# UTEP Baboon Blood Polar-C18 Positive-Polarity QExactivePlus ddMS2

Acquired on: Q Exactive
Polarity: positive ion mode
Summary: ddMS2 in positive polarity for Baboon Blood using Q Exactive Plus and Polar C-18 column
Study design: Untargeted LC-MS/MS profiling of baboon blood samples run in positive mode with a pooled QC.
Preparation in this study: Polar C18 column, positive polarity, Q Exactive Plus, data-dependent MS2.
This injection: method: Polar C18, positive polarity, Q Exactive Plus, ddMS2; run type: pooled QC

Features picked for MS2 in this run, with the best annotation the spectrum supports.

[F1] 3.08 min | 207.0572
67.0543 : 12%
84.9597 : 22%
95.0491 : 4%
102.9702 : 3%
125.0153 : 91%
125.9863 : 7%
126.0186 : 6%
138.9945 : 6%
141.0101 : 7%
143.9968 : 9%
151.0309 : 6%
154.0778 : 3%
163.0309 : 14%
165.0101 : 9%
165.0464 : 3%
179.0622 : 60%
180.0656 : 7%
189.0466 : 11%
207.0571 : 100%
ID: Ion formula C12H12ClO+; adduct and structure open. May be an in-source fragment. (p = 0.99).
Annotated peaks: 207.0571 precursor | 189.0466 C12H10Cl+ | 179.0622 C11H12Cl+ | 165.0101 C9H6ClO+ | 163.0309 C10H8Cl+ | 151.0309 C9H8Cl+ | 141.0101 C7H6ClO+ | 138.9945 C7H4ClO+ | 125.0153 C7H6Cl+ | 95.0491 C6H7O+ | 67.0543 C5H7+

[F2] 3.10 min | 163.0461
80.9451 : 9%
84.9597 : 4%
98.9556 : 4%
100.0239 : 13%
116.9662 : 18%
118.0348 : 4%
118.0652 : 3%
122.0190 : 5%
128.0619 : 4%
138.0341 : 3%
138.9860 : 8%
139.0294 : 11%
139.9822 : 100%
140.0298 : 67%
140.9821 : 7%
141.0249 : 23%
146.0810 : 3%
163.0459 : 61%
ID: Not annotated.

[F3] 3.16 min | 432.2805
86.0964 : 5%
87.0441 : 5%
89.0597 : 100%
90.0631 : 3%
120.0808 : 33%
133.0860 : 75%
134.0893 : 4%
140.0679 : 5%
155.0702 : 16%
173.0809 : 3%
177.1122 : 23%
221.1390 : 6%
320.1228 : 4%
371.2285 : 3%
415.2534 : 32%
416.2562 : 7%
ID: Ion formula C18H42NO10+; adduct and structure open. Class: Organooxygen compounds. (p = 1.00).
Annotated peaks: 415.2534 C18H39O10+ | 221.1390 C10H21O5+ | 177.1122 C8H17O4+ | 155.0702 C8H11O3+ | 133.0860 C6H13O3+ | 89.0597 C4H9O2+ | 87.0441 C4H7O2+

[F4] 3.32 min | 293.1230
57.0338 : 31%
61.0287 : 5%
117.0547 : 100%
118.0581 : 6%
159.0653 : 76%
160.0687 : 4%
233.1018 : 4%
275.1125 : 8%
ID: Ion C12H21O8+, likely [M+H]+ of C12H20O8; structure open. Class: Glycerolipids. (p = 1.00).
Ranked candidates for C12H20O8 [M+H]+: [3-(2,3-diacetyloxypropoxy)-2-hydroxypropyl] acetate, CC(=O)OCC(O)COCC(COC(C)=O)OC(C)=O 18% | CC(=O)OCC(COCC(CO)OC(C)=O)OC(C)=O 15% | [2-(2,3-diacetyloxypropoxy)-3-hydroxypropyl] acetate, CC(=O)OCC(CO)OCC(COC(C)=O)OC(C)=O 10% | none of these 57%
Annotated peaks: 275.1125 C12H19O7+ | 233.1018 C10H17O6+ | 159.0653 C7H11O4+ | 117.0547 C5H9O3+ | 61.0287 C2H5O2+ | 57.0338 C3H5O+

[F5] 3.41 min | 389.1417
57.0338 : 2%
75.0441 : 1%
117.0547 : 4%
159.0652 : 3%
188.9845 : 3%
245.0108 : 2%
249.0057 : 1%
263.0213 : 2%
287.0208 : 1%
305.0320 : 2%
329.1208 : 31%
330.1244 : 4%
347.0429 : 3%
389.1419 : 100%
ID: Ion C15H26NaO10+, likely [M+Na]+ of C15H26O10; structure open. (p = 0.94).
Ranked candidates for C15H26O10 [M+Na]+: CC(=O)OCC(O)COCC(COCC(O)COC(C)=O)OC(C)=O 19% | CC(=O)OCC(COCC(COCC(O)CO)OC(C)=O)OC(C)=O (in silico) 13% | CC(=O)OCC(CO)OCC(CO)OCC(COC(C)=O)OC(C)=O 6% | none of these 62%
Annotated peaks: 389.1419 precursor | 329.1208 C13H22NaO8+ | 159.0652 C7H11O4+ | 117.0547 C5H9O3+ | 75.0441 C3H7O2+ | 57.0338 C3H5O+

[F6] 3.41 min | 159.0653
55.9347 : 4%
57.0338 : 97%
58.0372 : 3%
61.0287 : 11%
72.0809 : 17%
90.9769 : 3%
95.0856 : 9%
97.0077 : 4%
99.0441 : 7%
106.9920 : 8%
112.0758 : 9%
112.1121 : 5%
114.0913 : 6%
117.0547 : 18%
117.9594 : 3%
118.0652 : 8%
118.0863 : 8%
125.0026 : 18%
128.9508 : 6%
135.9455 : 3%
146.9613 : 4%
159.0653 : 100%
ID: Ion formula C7H11O4+; adduct and structure open. (p = 0.98).
Ranked candidates: 2-acetyloxyprop-1-enyl acetate, CC(=O)OC=C(C)OC(C)=O as [M+H]+ 14% | [(E)-3-acetyloxyprop-2-enyl] acetate, CC(=O)OC=CCOC(C)=O as [M+H]+ 13% | Glyceryl diacetate, CC(=O)OCC(CO)OC(C)=O as [M+H-H2O]+ 5% | none of these 68%
Annotated peaks: 159.0653 precursor | 117.0547 C5H9O3+ | 99.0441 C5H7O2+ | 61.0287 C2H5O2+ | 57.0338 C3H5O+

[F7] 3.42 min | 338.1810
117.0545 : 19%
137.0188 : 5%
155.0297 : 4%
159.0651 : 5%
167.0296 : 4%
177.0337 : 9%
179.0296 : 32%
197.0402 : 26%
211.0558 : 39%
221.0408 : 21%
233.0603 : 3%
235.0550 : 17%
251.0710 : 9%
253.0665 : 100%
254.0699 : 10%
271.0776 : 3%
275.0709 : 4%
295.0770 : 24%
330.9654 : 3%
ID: Unassigned.

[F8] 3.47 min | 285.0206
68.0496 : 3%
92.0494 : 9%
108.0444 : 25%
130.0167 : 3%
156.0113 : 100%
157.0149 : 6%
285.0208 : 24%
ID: [M+H]+, C10H9ClN4O2S, Nc1ccc(S(=O)(=O)Nc2ccc(Cl)nn2)cc1, Sulfachloropyridazine [level 2] The isomer Sulfaclozine (Nc1ccc(S(=O)(=O)Nc2cncc(Cl)n2)cc1) fits about as well.
Annotated peaks: 285.0208 precursor | 156.0113 C6H6NO2S+ | 130.0167 C4H5ClN3+ | 108.0444 C6H6NO+ | 92.0494 C6H6N+

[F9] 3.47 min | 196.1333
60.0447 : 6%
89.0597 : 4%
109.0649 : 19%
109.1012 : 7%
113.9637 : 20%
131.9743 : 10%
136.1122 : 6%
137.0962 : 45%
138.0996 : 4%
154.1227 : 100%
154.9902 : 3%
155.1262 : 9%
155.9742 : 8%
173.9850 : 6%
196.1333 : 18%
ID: Ion formula C11H18NO2+; adduct and structure open. (p = 0.99).
Annotated peaks: 196.1333 precursor | 154.1227 C9H16NO+ | 137.0962 C9H13O+ | 136.1122 C9H14N+ | 109.1012 C8H13+ | 109.0649 C7H9O+ | 60.0447 C2H6NO+

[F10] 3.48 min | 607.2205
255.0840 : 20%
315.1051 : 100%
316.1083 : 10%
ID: Ion C24H40NaO16+, likely [2M+Na]+ of C12H20O8; structure open. Class: Glycerolipids. Another ion of the same compound would help confirm this. (p = 0.92).
Annotated peaks: 315.1051 C12H20NaO8+ | 255.0840 C10H16NaO6+

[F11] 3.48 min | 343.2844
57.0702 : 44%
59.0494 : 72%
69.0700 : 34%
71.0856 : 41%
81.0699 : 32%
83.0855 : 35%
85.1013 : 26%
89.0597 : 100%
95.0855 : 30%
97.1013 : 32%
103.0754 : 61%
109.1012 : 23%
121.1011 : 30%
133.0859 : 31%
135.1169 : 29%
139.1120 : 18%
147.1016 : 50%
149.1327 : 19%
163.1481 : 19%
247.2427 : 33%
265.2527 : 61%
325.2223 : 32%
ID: Tentative composition C20H39O4+. (p = 0.69).
Annotated peaks: 265.2527 C18H33O+ | 247.2427 C18H31+ | 163.1481 C12H19+ | 149.1327 C11H17+ | 147.1016 C7H15O3+ | 139.1120 C9H15O+ | 135.1169 C10H15+ | 121.1011 C9H13+ | 109.1012 C8H13+ | 103.0754 C5H11O2+ | 97.1013 C7H13+ | 95.0855 C7H11+ | 85.1013 C6H13+ | 83.0855 C6H11+ | 81.0699 C6H9+ | 71.0856 C5H11+ | 69.0700 C5H9+ | 59.0494 C3H7O+ | 57.0702 C4H9+

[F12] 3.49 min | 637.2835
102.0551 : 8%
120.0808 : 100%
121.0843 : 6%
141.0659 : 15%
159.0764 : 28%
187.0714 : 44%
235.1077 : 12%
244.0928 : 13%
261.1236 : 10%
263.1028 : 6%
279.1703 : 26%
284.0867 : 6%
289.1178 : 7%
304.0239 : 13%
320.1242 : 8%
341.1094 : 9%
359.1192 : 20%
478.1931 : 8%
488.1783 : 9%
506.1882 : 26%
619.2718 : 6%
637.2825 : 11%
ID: Ion C28H41N6O11+, likely [M+H]+ of C28H40N6O11; structure open. Class: Polypeptides. (p = 0.96).
Annotated peaks: 637.2825 precursor | 619.2718 C28H39N6O10+ | 506.1882 C22H28N5O9+ | 488.1783 C22H26N5O8+ | 478.1931 C21H28N5O8+ | 359.1192 C13H19N4O8+ | 320.1242 C15H18N3O5+ | 289.1178 C15H17N2O4+ | 279.1703 C15H23N2O3+ | 261.1236 C14H17N2O3+ | 244.0928 C9H14N3O5+ | 235.1077 C12H15N2O3+ | 187.0714 C7H11N2O4+ | 159.0764 C6H11N2O3+ | 141.0659 C6H9N2O2+ | 120.0808 C8H10N+ | 102.0551 C4H8NO2+

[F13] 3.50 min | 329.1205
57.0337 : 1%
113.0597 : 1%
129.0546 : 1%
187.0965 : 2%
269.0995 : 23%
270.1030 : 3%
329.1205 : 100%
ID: Ion C13H22NaO8+, likely [M+Na]+ of C13H22O8; structure open. (p = 0.99).
Annotated peaks: 329.1205 precursor | 269.0995 C11H18NaO6+ | 187.0965 C9H15O4+ | 129.0546 C6H9O3+ | 113.0597 C6H9O2+

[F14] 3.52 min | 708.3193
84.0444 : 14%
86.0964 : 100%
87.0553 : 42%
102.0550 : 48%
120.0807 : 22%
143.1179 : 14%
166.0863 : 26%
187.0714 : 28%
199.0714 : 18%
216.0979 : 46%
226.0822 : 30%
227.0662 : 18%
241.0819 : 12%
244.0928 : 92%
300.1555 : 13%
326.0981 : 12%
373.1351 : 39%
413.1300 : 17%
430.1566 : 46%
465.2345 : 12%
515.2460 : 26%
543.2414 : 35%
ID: Ion C31H46N7O12+, likely [M+H]+ of C31H45N7O12; structure open. (p = 0.98).
Annotated peaks: 515.2460 C21H35N6O9+ | 430.1566 C16H24N5O9+ | 413.1300 C16H21N4O9+ | 244.0928 C9H14N3O5+ | 241.0819 C10H13N2O5+ | 227.0662 C9H11N2O5+ | 226.0822 C9H12N3O4+ | 216.0979 C8H14N3O4+ | 199.0714 C8H11N2O4+ | 187.0714 C7H11N2O4+ | 166.0863 C9H12NO2+ | 143.1179 C7H15N2O+ | 120.0807 C8H10N+ | 102.0550 C4H8NO2+ | 87.0553 C3H7N2O+ | 86.0964 C5H12N+ | 84.0444 C4H6NO+

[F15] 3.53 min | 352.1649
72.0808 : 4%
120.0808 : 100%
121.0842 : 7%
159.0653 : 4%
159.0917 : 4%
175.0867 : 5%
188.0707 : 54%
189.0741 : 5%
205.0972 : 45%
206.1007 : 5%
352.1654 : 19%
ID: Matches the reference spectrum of H-phe-trp-oh. Formula C20H21N3O3, ion [M+H]+, structure NC(Cc1ccccc1)C(=O)NC(Cc1c[nH]c2ccccc12)C(=O)O. No standard was run, so an isomer is possible.
Annotated peaks: 352.1654 precursor | 205.0972 C11H13N2O2+ from *NC(Cc1c[nH]c2ccccc12)C(=O)O | 188.0707 C11H10NO2+ from *C(Cc1c[nH]c2ccccc12)C(=O)O | 175.0867 C10H11N2O+ | 159.0917 C10H11N2+ tryptophan immonium | 120.0808 C8H10N+ phenylalanine immonium | 72.0808 C4H10N+

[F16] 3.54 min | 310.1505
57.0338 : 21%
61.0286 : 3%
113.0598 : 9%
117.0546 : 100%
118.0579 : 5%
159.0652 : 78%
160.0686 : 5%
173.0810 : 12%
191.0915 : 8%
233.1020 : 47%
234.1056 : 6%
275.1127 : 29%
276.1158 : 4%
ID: Ion C12H24NO8+, likely [M+NH4]+ of C12H20O8; structure open. (p = 0.98).
Ranked candidates for C12H20O8 [M+NH4]+: [3-(2,3-diacetyloxypropoxy)-2-hydroxypropyl] acetate, CC(=O)OCC(O)COCC(COC(C)=O)OC(C)=O 23% | CC(=O)OCC(COCC(CO)OC(C)=O)OC(C)=O 21% | none of these 56%
Annotated peaks: 275.1127 C12H19O7+ | 233.1020 C10H17O6+ | 191.0915 C8H15O5+ | 173.0810 C8H13O4+ | 159.0652 C7H11O4+ | 117.0546 C5H9O3+ | 113.0598 C6H9O2+ | 57.0338 C3H5O+

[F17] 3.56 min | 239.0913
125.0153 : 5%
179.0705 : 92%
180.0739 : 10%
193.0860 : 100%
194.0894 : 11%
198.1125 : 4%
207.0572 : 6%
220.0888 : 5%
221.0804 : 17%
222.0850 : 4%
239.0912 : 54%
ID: Ion C12H15O5+, likely [M+H]+ of C12H14O5; structure open. (p = 0.97).
Ranked candidates for C12H14O5 [M+H]+: 3-carboxy-4-methyl-5-propylene-2-furanpropanoic acid, CC=Cc1oc(CCC(=O)O)c(C(=O)O)c1C 35% | 3,4-dimethyl-5-carboxyethyl-2-furanacrylic acid, Cc1c(C=CC(=O)O)oc(CCC(=O)O)c1C 14% | CC1=CC(=O)C(CC(=O)O)(CC(=O)O)C(C)=C1 4% | CC1=CC=C(C)C(CC(=O)O)(CC(=O)O)C1=O 3% | none of these 44%
Annotated peaks: 239.0912 precursor | 221.0804 C12H13O4+ | 193.0860 C11H13O3+ | 179.0705 C10H11O3+

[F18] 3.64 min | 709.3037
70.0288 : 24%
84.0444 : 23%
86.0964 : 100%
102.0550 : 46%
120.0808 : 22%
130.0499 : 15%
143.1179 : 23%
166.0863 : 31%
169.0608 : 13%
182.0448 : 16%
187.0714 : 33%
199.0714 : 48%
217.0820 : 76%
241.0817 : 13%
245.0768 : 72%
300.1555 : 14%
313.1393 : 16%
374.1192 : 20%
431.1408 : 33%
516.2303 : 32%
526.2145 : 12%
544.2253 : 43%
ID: Ion C31H45N6O13+, likely [M+H]+ of C31H44N6O13; structure open. (p = 0.97).
Ranked candidates for C31H44N6O13 [M+H]+: CCC(C)C(NC(=O)CNC(=O)C(CCC(=O)O)NC(=O)C(CCC(=O)O)NC(=O)C(N)CC(=O)O)C(=O)NC(Cc1ccccc1)C(=O)O (in silico) 11% | CC(C)CC(NC(=O)CNC(=O)C(CCC(=O)O)NC(=O)C(CCC(=O)O)NC(=O)C(N)CC(=O)O)C(=O)NC(Cc1ccccc1)C(=O)O (in silico) 6% | none of these 83%
Annotated peaks: 544.2253 C22H34N5O11+ | 526.2145 C22H32N5O10+ | 516.2303 C21H34N5O10+ | 431.1408 C16H23N4O10+ | 300.1555 C13H22N3O5+ | 245.0768 C9H13N2O6+ | 241.0817 C10H13N2O5+ | 217.0820 C8H13N2O5+ | 199.0714 C8H11N2O4+ | 187.0714 C7H11N2O4+ | 182.0448 C8H8NO4+ | 169.0608 C7H9N2O3+ | 166.0863 C9H12NO2+ | 143.1179 C7H15N2O+ | 130.0499 C5H8NO3+ | 120.0808 C8H10N+ | 102.0550 C4H8NO2+ | 86.0964 C5H12N+ | 84.0444 C4H6NO+ | 70.0288 C3H4NO+

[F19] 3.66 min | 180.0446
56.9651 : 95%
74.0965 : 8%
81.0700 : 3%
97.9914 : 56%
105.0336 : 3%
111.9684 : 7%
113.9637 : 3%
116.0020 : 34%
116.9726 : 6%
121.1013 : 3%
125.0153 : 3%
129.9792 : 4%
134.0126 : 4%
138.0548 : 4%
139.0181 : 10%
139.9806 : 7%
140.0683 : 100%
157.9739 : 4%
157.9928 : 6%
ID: No annotation.

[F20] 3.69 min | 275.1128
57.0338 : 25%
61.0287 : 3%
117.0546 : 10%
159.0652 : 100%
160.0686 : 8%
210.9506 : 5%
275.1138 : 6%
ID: Ion formula C12H19O7+; adduct and structure open. Another ion of the same compound would help confirm this. (p = 0.97).
Annotated peaks: 275.1138 precursor | 159.0652 C7H11O4+ | 117.0546 C5H9O3+ | 57.0338 C3H5O+

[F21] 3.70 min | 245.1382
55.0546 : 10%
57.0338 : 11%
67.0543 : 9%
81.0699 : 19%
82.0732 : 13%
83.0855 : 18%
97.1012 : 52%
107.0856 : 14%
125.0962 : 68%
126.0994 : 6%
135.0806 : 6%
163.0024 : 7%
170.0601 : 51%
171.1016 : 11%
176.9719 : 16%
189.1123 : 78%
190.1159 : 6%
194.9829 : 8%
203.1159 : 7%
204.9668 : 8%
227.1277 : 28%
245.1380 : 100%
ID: Ion formula C12H21O5+; adduct and structure open. (p = 1.00).
Annotated peaks: 245.1380 precursor | 227.1277 C12H19O4+ | 189.1123 C9H17O4+ | 171.1016 C9H15O3+ | 135.0806 C9H11O+ | 125.0962 C8H13O+ | 107.0856 C8H11+ | 97.1012 C7H13+ | 83.0855 C6H11+ | 81.0699 C6H9+ | 67.0543 C5H7+ | 57.0338 C3H5O+ | 55.0546 C4H7+

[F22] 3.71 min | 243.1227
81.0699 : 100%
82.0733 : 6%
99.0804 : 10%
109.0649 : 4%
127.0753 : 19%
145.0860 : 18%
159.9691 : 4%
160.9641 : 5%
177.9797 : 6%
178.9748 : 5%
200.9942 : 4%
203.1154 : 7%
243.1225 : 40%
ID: Ion formula C12H19O5+; adduct and structure open. (p = 0.97).
Annotated peaks: 243.1225 precursor | 145.0860 C7H13O3+ | 127.0753 C7H11O2+ | 99.0804 C6H11O+ | 81.0699 C6H9+

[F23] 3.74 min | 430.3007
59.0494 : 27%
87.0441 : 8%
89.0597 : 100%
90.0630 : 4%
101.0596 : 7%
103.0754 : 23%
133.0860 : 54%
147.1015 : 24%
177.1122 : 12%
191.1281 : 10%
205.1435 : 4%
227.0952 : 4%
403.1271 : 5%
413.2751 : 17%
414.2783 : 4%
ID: Ion C19H44NO9+, likely [M+NH4]+ of C19H40O9; structure open. (p = 0.95).
Annotated peaks: 413.2751 C19H41O9+ | 205.1435 C10H21O4+ | 191.1281 C9H19O4+ | 177.1122 C8H17O4+ | 147.1015 C7H15O3+ | 133.0860 C6H13O3+ | 103.0754 C5H11O2+ | 101.0596 C5H9O2+ | 89.0597 C4H9O2+ | 87.0441 C4H7O2+ | 59.0494 C3H7O+

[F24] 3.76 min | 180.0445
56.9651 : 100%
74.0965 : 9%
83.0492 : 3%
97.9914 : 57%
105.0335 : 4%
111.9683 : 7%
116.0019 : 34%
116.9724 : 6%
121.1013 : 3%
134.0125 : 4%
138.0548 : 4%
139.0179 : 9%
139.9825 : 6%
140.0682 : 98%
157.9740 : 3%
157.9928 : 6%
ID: Not annotated.

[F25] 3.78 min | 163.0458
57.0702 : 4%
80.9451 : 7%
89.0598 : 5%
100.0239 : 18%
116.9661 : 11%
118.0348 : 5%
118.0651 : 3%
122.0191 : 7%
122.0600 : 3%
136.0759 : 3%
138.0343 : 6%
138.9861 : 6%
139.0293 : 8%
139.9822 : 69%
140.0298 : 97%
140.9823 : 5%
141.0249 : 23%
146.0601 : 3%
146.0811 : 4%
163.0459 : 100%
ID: Unassigned.
